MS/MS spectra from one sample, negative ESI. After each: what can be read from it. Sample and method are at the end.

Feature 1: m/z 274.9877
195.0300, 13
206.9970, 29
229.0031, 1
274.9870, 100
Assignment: C9H7O8S-; most likely C9H8O8S as [M-H]-. No structure assigned. Confidence 0.98. Energy setting: 10.
Annotated peaks: 274.9870 precursor; 195.0300 C9H7O5-

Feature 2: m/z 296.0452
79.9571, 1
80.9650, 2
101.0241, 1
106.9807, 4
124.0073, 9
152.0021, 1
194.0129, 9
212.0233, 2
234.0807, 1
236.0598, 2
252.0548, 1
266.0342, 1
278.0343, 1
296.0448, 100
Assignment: C9H14NO8S-; most likely C9H15NO8S as [M-H]-. No structure assigned. Confidence 0.93. Energy setting: 30.
Annotated peaks: 296.0448 precursor; 278.0343 C9H12NO7S-; 266.0342 C8H12NO7S-; 252.0548 C8H14NO6S-; 212.0233 C5H10NO6S-; 194.0129 C5H8NO5S-; 152.0021 C3H6NO4S-; 124.0073 C2H6NO3S-; 106.9807 C2H3O3S-; 101.0241 C4H5O3-; 80.9650 HO3S-

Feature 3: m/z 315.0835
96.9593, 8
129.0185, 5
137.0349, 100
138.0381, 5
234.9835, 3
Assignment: Ion formula C12H15N2O8-; adduct and structure open. Confidence 0.95. Energy setting: 20.
Annotated peaks: 137.0349 C6H5N2O2-; 129.0185 C5H5O4-

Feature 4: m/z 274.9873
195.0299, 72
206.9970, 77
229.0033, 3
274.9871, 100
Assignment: C9H7O8S-; most likely C9H8O8S as [M-H]-. No structure assigned. Confidence 0.98. Energy setting: 15.
Annotated peaks: 274.9871 precursor; 195.0299 C9H7O5-

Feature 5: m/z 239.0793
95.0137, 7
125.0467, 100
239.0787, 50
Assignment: C9H11N4O4-; most likely C9H12N4O4 as [M-H]-. No structure assigned. Confidence 0.98. Energy setting: 10.
Annotated peaks: 239.0787 precursor; 125.0467 C4H5N4O-; 95.0137 C5H3O2-

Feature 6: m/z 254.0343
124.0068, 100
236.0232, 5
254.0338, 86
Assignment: C7H12NO7S-; most likely C7H13NO7S as [M-H]-. No structure assigned. Confidence 0.99. Energy setting: 20.
Annotated peaks: 254.0338 precursor; 236.0232 C7H10NO6S-; 124.0068 C2H6NO3S-
Structure candidates for C7H13NO7S [M-H]-, most likely first: O=C(O)CCC(O)C(=O)NCCS(=O)(=O)O (in silico): 8%; 2-(2-sulfoethylamino)pentanedioic acid, O=C(O)CCC(NCCS(=O)(=O)O)C(=O)O: 3%; other: 89%

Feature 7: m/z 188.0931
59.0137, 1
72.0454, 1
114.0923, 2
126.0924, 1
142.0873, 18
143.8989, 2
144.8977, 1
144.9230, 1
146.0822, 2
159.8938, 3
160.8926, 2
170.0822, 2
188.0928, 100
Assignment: Ion formula C8H14NO4-; adduct and structure open. Confidence 0.99. Energy setting: 15.
Annotated peaks: 188.0928 precursor; 170.0822 C8H12NO3-; 146.0822 C6H12NO3-; 142.0873 C7H12NO2-; 114.0923 C6H12NO-; 72.0454 C3H6NO-; 59.0137 C2H3O2-

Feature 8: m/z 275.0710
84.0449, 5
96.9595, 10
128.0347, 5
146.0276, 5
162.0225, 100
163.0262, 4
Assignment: C10H15N2O5S-; most likely C10H16N2O5S as [M-H]-. No structure assigned. Class: Carboxylic acids and derivatives. Confidence 0.93. Energy setting: 20.
Annotated peaks: 162.0225 C5H8NO3S-; 146.0276 C5H8NO2S-; 128.0347 C5H6NO3-; 96.9595 HO4S-; 84.0449 C4H6NO-

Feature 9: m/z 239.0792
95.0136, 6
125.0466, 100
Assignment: C9H11N4O4-; most likely C9H12N4O4 as [M-H]-. No structure assigned. Confidence 0.98. Energy setting: 25.
Annotated peaks: 125.0466 C4H5N4O-; 95.0136 C5H3O2-

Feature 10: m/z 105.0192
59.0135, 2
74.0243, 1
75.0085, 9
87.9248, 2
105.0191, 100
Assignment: Ion formula C3H5O4-; adduct and structure open. Class: Organooxygen compounds. Confidence 1.00. Energy setting: 10.
Annotated peaks: 105.0191 precursor; 75.0085 C2H3O3-; 59.0135 C2H3O2-

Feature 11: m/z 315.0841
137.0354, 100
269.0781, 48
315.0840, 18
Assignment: Ion formula C12H15N2O8-; adduct and structure open. Confidence 0.95. Energy setting: 10.
Annotated peaks: 315.0840 precursor; 269.0781 C11H13N2O6-; 137.0354 C6H5N2O2-

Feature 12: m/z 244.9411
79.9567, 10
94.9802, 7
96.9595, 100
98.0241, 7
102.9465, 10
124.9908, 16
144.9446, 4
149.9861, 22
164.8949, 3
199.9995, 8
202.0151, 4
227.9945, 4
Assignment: Not annotated. Energy setting: 50.

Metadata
Organism listed for the study: Homo sapiens
Project: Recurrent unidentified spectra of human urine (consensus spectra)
